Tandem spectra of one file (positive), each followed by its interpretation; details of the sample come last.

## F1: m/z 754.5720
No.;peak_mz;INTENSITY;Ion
1;93.069;5;C7H9+
2;95.085;9;C7H11+
3;107.085;5;C8H11+
4;109.101;5;C8H13+
5;121.101;7;C9H13+
6;129.054;5;C6H9O3+
7;133.101;3;
8;135.117;5;C10H15+
9;159.117;3;
10;184.073;4;
11;205.195;4;
12;271.242;4;C20H31+
13;294.315;14;C20H40N+
14;363.289;100;C23H39O3+
15;391.320;4;
16;392.292;24;C20H43NO4P+
Identity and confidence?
Ion formula C43H81NO7P+; adduct and structure open. Likely class: Glycerophospholipids. RT 1355 s.

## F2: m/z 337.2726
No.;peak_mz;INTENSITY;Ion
1;93.069;6;C7H9+
2;95.085;25;C7H11+
3;97.101;7;C7H13+
4;107.085;6;C8H11+
5;109.101;17;C8H13+
6;121.101;8;C9H13+
7;123.117;10;C9H15+
8;133.101;7;C10H13+
9;135.117;6;C10H15+
10;137.132;6;C10H17+
11;147.117;6;C11H15+
12;149.132;5;C11H17+
13;161.132;5;C12H17+
14;163.148;5;C12H19+
15;175.148;5;C13H19+
16;245.226;6;C18H29+ (C3H8O3 lost)
17;263.237;13;C18H31O+ (C3H6O2 lost)
18;337.273;100;C21H37O3+ precursor
Best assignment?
Ion formula C21H37O3+; adduct and structure open. RT 1353 s.

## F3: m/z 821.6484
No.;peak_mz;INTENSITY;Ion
1;146.982;11;C2H5NaO4P+
2;638.584;100;
3;762.576;39;C43H82NNaO6P+ (C3H9N lost)
4;821.650;4;C46H91N2NaO6P+ precursor
Identity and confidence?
C46H91N2NaO6P+; most likely C46H91N2O6P as [M+Na]+. No structure assigned. Likely class: Sphingolipids. RT 1372 s.

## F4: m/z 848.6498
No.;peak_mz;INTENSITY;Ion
1;184.073;100;C5H15NO4P+
2;526.369;14;
3;562.574;5;
4;788.677;55;
5;789.693;42;
What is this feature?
ether phosphatidylcholine; PC O-42:6; C50H90NO7P; [M+H]+. RT 1367 s.

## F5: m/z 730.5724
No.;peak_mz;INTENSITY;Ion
1;95.085;3;
2;121.101;4;
3;135.117;4;
4;265.253;4;
5;294.315;11;C20H40N+
6;339.289;100;C21H39O3+
7;340.292;22;
8;367.321;3;
9;392.293;17;
10;393.296;3;
Identity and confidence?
Ion formula C41H81NO7P+; adduct and structure open. Likely class: Glycerophospholipids. RT 1380 s.

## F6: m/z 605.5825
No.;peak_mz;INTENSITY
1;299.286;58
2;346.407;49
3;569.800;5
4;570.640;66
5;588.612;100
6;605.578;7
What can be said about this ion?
No confident match or formula. RT 1363 s.

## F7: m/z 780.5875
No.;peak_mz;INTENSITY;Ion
1;91.054;3;
2;93.069;5;C7H9+
3;95.085;6;C7H11+
4;105.070;3;
5;107.085;4;
6;109.101;3;
7;119.085;4;
8;121.101;5;C9H13+
9;133.101;3;
10;135.117;4;
11;294.315;13;C20H40N+
12;389.305;100;C25H41O3+
13;392.292;20;C20H43NO4P+
What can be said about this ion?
Ion formula C45H83NO7P+; adduct and structure open. Likely class: Glycerophospholipids. RT 1367 s.

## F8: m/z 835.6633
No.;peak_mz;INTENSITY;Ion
1;146.982;12;C2H5NaO4P+
2;652.600;100;
3;653.604;25;
4;776.593;39;C44H84NNaO6P+ (C3H9N lost)
5;777.597;11;
6;835.666;3;C47H93N2NaO6P+ precursor
What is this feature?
[M+Na]+ of SM 42:2;O2, C47H93N2O6P. RT 1390 s.

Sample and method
Organism or sample type: Homo sapiens
Acquired on: LTQ Velos ETD
Material: blood plasma
Clinical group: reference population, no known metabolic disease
Method: LC-MS/MS lipidomics positive mode
Project: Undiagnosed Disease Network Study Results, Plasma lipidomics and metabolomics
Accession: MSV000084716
